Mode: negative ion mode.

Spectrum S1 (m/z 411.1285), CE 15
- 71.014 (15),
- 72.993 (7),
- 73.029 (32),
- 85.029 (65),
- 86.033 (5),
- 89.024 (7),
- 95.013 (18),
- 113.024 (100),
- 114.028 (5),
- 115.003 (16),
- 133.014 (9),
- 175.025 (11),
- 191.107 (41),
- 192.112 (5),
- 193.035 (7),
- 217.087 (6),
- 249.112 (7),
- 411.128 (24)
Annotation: C19H23O10-; most likely C19H24O10 as [M-H]-. No structure assigned. (p = 0.98). RT 4.3 min.
Structure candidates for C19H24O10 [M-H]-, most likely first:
- CC(Cc1ccc(C(C)C(=O)OC2OC(C(=O)O)C(O)C(O)C2O)cc1)C(=O)O, p=19%
- something else, p=81%
Peak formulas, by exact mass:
- 71.014 C3H3O2-
- 72.993 C2HO3-
- 73.029 C3H5O2-
- 85.029 C4H5O2-
- 89.024 C3H5O3-
- 95.013 C5H3O2-
- 113.024 C5H5O3-
- 115.003 C4H3O4-
- 133.014 C4H5O5-
- 175.025 C6H7O6-
- 191.107 C12H15O2-
- 193.035 C6H9O7-
- 217.087 C13H13O3-
- 249.112 C14H17O4-
- 411.128 precursor

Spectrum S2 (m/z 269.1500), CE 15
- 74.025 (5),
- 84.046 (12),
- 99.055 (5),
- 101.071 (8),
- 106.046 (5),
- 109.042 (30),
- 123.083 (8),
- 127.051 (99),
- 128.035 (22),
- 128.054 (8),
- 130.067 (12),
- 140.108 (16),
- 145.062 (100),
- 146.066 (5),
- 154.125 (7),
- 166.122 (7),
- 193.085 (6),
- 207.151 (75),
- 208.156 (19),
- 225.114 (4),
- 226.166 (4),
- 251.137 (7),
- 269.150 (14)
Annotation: C13H21N2O4-; most likely C13H22N2O4 as [M-H]-. No structure assigned. Class: Carboxylic acids and derivatives. (p = 0.97). RT 4.4 min.
Peak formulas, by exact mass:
- 74.025 C2H4NO2-
- 84.046 C4H6NO-
- 99.055 C4H7N2O-
- 101.071 C4H9N2O-
- 109.042 C5H5N2O-
- 123.083 C8H11O-
- 127.051 C5H7N2O2-
- 128.035 C5H6NO3-
- 130.067 C9H8N-
- 140.108 C8H14NO-
- 145.062 C5H9N2O3-
- 154.125 C9H16NO-
- 207.151 C12H19N2O- (CH2O3 lost)
- 225.114 C12H17O4- (CH4N2 lost)
- 269.150 precursor

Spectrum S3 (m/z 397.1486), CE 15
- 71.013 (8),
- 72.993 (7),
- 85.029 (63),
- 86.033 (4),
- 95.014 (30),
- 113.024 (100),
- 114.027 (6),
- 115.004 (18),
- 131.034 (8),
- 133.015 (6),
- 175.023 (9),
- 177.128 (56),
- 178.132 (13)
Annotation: C19H25O9-; most likely C19H26O9 as [M-H]-. No structure assigned. (p = 0.97). RT 3.8 min.
Structure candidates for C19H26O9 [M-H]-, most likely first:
- COc1ccc(CC(OC2OC(C(=O)O)C(O)C(O)C2O)C(=O)C(C)C)cc1, p=6%
- CC(C(=O)OC1OC(C(=O)O)C(O)C(O)C1O)c1ccc(C(O)C(C)C)cc1 (in silico), p=5%
- something else, p=89%
Peak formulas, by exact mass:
- 71.013 C3H3O2-
- 72.993 C2HO3-
- 85.029 C4H5O2-
- 95.014 C5H3O2-
- 113.024 C5H5O3-
- 115.004 C4H3O4-
- 131.034 C5H7O4-
- 133.015 C4H5O5-
- 177.128 C12H17O-

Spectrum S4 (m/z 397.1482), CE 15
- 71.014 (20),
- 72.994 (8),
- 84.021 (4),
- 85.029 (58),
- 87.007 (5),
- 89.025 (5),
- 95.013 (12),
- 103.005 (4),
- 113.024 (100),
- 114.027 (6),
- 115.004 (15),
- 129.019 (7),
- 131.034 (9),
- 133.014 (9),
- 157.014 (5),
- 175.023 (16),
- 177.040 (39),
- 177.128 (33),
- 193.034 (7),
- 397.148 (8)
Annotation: C19H25O9-; most likely C19H26O9 as [M-H]-. No structure assigned. (p = 0.98). RT 3.9 min.
Structure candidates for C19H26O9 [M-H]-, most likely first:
- COc1ccc(CC(OC2OC(C(=O)O)C(O)C(O)C2O)C(=O)C(C)C)cc1, p=6%
- CC(C(=O)OC1OC(C(=O)O)C(O)C(O)C1O)c1ccc(C(O)C(C)C)cc1 (in silico), p=5%
- something else, p=89%
Peak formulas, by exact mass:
- 71.014 C3H3O2-
- 72.994 C2HO3-
- 85.029 C4H5O2-
- 89.025 C3H5O3-
- 95.013 C5H3O2-
- 103.005 C3H3O4-
- 113.024 C5H5O3-
- 115.004 C4H3O4-
- 129.019 C5H5O4-
- 133.014 C4H5O5-
- 157.014 C6H5O5-
- 177.040 C6H9O6-
- 177.128 C12H17O-
- 193.034 C6H9O7-
- 397.148 precursor

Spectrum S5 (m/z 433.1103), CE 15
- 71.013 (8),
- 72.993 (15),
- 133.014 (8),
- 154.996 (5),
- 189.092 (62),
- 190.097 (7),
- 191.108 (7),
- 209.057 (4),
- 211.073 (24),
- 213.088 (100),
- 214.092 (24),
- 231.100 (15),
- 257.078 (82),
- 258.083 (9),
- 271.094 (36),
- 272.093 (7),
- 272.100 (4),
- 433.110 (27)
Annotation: C19H22NaO10-; most likely C19H24O10 as [M+Na-2H]-. No structure assigned. This ion alone may not settle the call. (p = 0.91). RT 4.5 min.
Peak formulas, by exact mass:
- 71.013 C3H3O2-
- 72.993 C2HO3-
- 133.014 C4H5O5-
- 154.996 C4H4NaO5-
- 189.092 C12H13O2-
- 191.108 C12H15O2-
- 209.057 C12H10NaO2-
- 211.073 C12H12NaO2-
- 213.088 C12H14NaO2-
- 231.100 C12H16NaO3-
- 257.078 C13H14NaO4-
- 271.094 C14H16NaO4-
- 433.110 precursor

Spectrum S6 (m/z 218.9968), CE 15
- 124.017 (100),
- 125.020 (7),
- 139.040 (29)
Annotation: C7H7O6S-; most likely C7H8O6S as [M-H]-. No structure assigned. Class: Organic sulfuric acids and derivatives. (p = 0.99). RT 2.3 min.
Structure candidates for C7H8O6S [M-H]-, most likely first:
- Methylpyrogallol sulfate 1, COc1cccc(O)c1OS(=O)(=O)O, p=9%
- Methylpyrogallol sulfate 2, COc1cccc(OS(=O)(=O)O)c1O, p=7%
- 2-methylpyrogallol sulfate, COc1c(O)cccc1OS(=O)(=O)O, p=4%
- something else, p=80%
Peak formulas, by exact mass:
- 139.040 C7H7O3- (SO3 lost)

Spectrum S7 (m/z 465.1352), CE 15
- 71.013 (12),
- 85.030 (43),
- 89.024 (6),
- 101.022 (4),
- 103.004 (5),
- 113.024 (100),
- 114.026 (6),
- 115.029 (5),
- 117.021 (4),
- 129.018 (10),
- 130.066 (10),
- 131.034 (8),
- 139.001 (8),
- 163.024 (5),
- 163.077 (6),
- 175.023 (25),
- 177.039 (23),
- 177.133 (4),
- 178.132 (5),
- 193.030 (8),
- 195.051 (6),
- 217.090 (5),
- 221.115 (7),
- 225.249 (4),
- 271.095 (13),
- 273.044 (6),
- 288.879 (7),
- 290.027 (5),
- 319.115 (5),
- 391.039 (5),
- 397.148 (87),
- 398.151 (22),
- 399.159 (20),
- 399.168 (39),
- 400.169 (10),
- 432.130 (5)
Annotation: Composition C20H26NaO11-; not identified further. This ion alone may not settle the call. (p = 0.91). RT 3.9 min.
Peak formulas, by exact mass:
- 71.013 C3H3O2-
- 85.030 C4H5O2-
- 89.024 C3H5O3-
- 101.022 C2H6NaO3-
- 103.004 C3H3O4-
- 113.024 C5H5O3-
- 117.021 C4H5O4-
- 139.001 C4H4NaO4-
- 163.077 C10H11O2-
- 175.023 C4H8NaO6-
- 195.051 C6H11O7-
- 221.115 C11H18NaO3-
- 271.095 C14H16NaO4-
- 273.044 C7H13O11-
- 319.115 C15H20NaO6-

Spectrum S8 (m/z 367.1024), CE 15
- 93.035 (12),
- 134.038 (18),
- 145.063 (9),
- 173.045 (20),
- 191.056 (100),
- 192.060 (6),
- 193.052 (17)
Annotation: Level 3: C17H20O9 | [M-H]- | 3-O-Feruloylquinic acid or isomer | C(=Cc1ccc(O)c(OC)c1)C(=O)OC1CC(O)(C(=O)O)CC(O)C1O The isomer 4-Feruloylquinic acid (COc1cc(C=CC(=O)OC2C(O)CC(O)(C(=O)O)CC2O)ccc1O) fits about as well. Compound class: Organic oxygen compounds / Organooxygen compounds. RT 2.5 min.
Peak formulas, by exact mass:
- 93.035 C6H5O-
- 173.045 C7H9O5-
- 191.056 C7H11O6-
- 193.052 C10H9O4-

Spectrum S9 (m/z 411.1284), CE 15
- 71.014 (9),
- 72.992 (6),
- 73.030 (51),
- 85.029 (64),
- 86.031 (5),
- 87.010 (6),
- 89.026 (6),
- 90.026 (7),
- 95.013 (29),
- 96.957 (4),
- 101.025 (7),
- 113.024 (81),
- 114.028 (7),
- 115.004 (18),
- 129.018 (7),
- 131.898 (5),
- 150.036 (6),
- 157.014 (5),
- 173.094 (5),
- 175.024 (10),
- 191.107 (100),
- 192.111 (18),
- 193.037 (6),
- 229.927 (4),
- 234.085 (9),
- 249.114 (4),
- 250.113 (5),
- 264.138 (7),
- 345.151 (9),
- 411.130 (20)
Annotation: C19H23O10-; most likely C19H24O10 as [M-H]-. No structure assigned. (p = 0.96). RT 4.4 min.
Structure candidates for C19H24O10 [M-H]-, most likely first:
- CC(Cc1ccc(C(C)C(=O)OC2OC(C(=O)O)C(O)C(O)C2O)cc1)C(=O)O, p=19%
- something else, p=81%
Peak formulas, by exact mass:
- 71.014 C3H3O2-
- 72.992 C2HO3-
- 73.030 C3H5O2-
- 85.029 C4H5O2-
- 87.010 C3H3O3-
- 89.026 C3H5O3-
- 95.013 C5H3O2-
- 101.025 C4H5O3-
- 113.024 C5H5O3-
- 115.004 C4H3O4-
- 129.018 C5H5O4-
- 157.014 C6H5O5-
- 175.024 C6H7O6-
- 191.107 C12H15O2-
- 249.114 C14H17O4-
- 411.130 precursor

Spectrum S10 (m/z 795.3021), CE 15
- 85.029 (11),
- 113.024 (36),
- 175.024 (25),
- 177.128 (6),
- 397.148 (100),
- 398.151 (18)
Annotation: Composition C38H51O18-; not identified further. This ion alone may not settle the call. (p = 0.96). RT 3.8 min.
Peak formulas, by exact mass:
- 85.029 C4H5O2-
- 113.024 C5H5O3-
- 175.024 C6H7O6-
- 177.128 C12H17O-

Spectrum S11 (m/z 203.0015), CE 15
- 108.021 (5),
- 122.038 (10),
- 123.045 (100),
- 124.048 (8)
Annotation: C7H7O5S-; most likely C7H8O5S as [M-H]-. No structure assigned. Class: Organic sulfuric acids and derivatives. (p = 0.99). RT 3.0 min.
Structure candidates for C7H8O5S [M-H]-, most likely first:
- 2-Methoxyphenol sulfate, COc1ccccc1OS(=O)(=O)O, p=26%
- 3-Methoxyphenol sulfate, COc1cccc(OS(=O)(=O)O)c1, p=7%
- something else, p=67%
Peak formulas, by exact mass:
- 123.045 C7H7O2- (SO3 lost)

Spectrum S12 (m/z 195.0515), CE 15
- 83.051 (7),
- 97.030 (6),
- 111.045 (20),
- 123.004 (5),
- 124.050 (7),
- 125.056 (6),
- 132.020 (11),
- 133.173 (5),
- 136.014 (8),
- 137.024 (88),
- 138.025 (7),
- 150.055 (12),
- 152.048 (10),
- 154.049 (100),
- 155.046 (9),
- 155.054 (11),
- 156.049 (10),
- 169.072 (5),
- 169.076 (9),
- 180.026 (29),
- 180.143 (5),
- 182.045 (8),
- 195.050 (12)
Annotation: C7H7N4O3-; most likely C7H8N4O3 as [M-H]-. No structure assigned. Class: Imidazopyrimidines. (p = 0.90). RT 1.8 min.
Structure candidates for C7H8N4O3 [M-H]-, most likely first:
- 1,7-dimethyluric acid, Cn1c(=O)[nH]c2[nH]c(=O)n(C)c2c1=O, p=24%
- 1,3-dimethyluric acid, Cn1c(=O)c2[nH]c(=O)[nH]c2n(C)c1=O, p=13%
- 6,8-dihydroxy-3,7-dimethylpurin-2-one, Cn1c(=O)[nH]c(=O)c2c1[nH]c(=O)n2C, p=8%
- 1,9-dimethyluric acid, Cn1c(=O)[nH]c2c([nH]c(=O)n2C)c1=O, p=7%
- Cn1c(=O)n(C)c2c(=O)[nH]c(=O)[nH]c21, p=5%
- something else, p=43%
Peak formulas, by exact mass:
- 83.051 C5H7O-
- 97.030 C5H5O2- (C2H2N4O lost)
- 152.048 C6H6N3O2- (HNCO lost)
- 155.046 C6H7N2O3- (CN2 lost)
- 195.050 precursor

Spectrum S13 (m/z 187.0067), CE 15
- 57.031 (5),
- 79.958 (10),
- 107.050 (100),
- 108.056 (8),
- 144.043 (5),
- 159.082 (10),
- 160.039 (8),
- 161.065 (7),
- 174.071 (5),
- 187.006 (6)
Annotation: C7H7O4S-; most likely C7H8O4S as [M-H]-. No structure assigned. (p = 0.91). RT 3.3 min.
Structure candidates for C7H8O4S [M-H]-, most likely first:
- p-Cresol sulfate, Cc1ccc(OS(=O)(=O)O)cc1, p=29%
- o-cresol sulfate, Cc1ccccc1OS(=O)(=O)O, p=14%
- 1-methyl-4-oxocyclohexa-2,5-diene-1-sulfonic acid, CC1(S(=O)(=O)O)C=CC(=O)C=C1, p=8%
- something else, p=49%
Peak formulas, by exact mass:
- 107.050 C7H7O- (SO3 lost)
- 187.006 precursor

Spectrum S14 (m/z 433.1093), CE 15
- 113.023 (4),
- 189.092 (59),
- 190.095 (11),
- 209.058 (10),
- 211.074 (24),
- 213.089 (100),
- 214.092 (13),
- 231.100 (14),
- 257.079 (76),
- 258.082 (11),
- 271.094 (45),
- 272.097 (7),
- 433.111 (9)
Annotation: C19H22NaO10-; most likely C19H24O10 as [M+Na-2H]-. No structure assigned. This ion alone may not settle the call. (p = 0.91). RT 4.2 min.
Peak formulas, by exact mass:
- 189.092 C12H13O2-
- 209.058 C12H10NaO2-
- 211.074 C12H12NaO2-
- 213.089 C12H14NaO2-
- 231.100 C12H16NaO3-
- 257.079 C13H14NaO4-
- 271.094 C14H16NaO4-
- 433.111 precursor

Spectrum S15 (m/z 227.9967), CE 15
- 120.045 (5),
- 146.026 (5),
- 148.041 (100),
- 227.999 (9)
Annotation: C8H6NO5S-; most likely C8H7NO5S as [M-H]-. No structure assigned. (p = 0.98). RT 1.2 min.
Structure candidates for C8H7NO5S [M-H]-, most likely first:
- (2-oxo-1,3-dihydroindol-5-yl) hydrogen sulfate, O=C1Cc2cc(OS(=O)(=O)O)ccc2N1, p=22%
- (5-hydroxy-1H-indol-6-yl) hydrogen sulfate, O=S(=O)(O)Oc1cc2[nH]ccc2cc1O, p=7%
- O=C1Cc2ccc(OS(=O)(=O)O)cc2N1 (in silico), p=4%
- something else, p=67%
Peak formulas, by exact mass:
- 120.045 C7H6NO-
- 148.041 C8H6NO2- (SO3 lost)
- 227.999 precursor

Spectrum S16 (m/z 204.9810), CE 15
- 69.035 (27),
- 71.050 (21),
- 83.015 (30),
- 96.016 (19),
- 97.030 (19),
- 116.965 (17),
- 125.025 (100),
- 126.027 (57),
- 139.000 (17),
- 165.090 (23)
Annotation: C6H5O6S-; most likely C6H6O6S as [M-H]-. No structure assigned. (p = 0.93). RT 1.2 min.
Structure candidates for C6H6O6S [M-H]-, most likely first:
- 3-Hydroxy-2-methyl-4-pyrone sulfate, Cc1occc(=O)c1OS(=O)(=O)O, p=49%
- something else, p=51%
Peak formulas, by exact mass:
- 69.035 C4H5O-
- 83.015 C4H3O2-
- 97.030 C5H5O2-
- 116.965 C3HO3S- (C3H4O3 lost)
- 125.025 C6H5O3- (SO3 lost)

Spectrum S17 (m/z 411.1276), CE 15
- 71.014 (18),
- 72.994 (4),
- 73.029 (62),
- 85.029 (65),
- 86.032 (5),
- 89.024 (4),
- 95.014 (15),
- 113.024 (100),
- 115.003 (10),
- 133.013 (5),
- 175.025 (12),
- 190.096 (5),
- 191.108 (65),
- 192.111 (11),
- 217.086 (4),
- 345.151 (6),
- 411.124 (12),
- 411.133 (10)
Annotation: C19H23O10-; most likely C19H24O10 as [M-H]-. No structure assigned. (p = 0.98). RT 4.2 min.
Structure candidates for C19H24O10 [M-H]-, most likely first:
- CC(Cc1ccc(C(C)C(=O)OC2OC(C(=O)O)C(O)C(O)C2O)cc1)C(=O)O, p=19%
- something else, p=81%
Peak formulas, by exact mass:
- 71.014 C3H3O2-
- 72.994 C2HO3-
- 73.029 C3H5O2-
- 85.029 C4H5O2-
- 89.024 C3H5O3-
- 95.014 C5H3O2-
- 113.024 C5H5O3-
- 115.003 C4H3O4-
- 133.013 C4H5O5-
- 175.025 C6H7O6-
- 191.108 C12H15O2-
- 217.086 C13H13O3-
- 411.133 precursor

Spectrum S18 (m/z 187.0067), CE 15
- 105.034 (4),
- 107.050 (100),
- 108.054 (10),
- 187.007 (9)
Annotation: Composition C7H7O4S-; not identified further. Class: Organic sulfuric acids and derivatives. (p = 1.00). RT 3.0 min.
Peak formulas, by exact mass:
- 105.034 C7H5O- (H2O3S lost)
- 107.050 C7H7O- (SO3 lost)
- 187.007 precursor

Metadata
MS platform: Waters SYNAPT G2-S
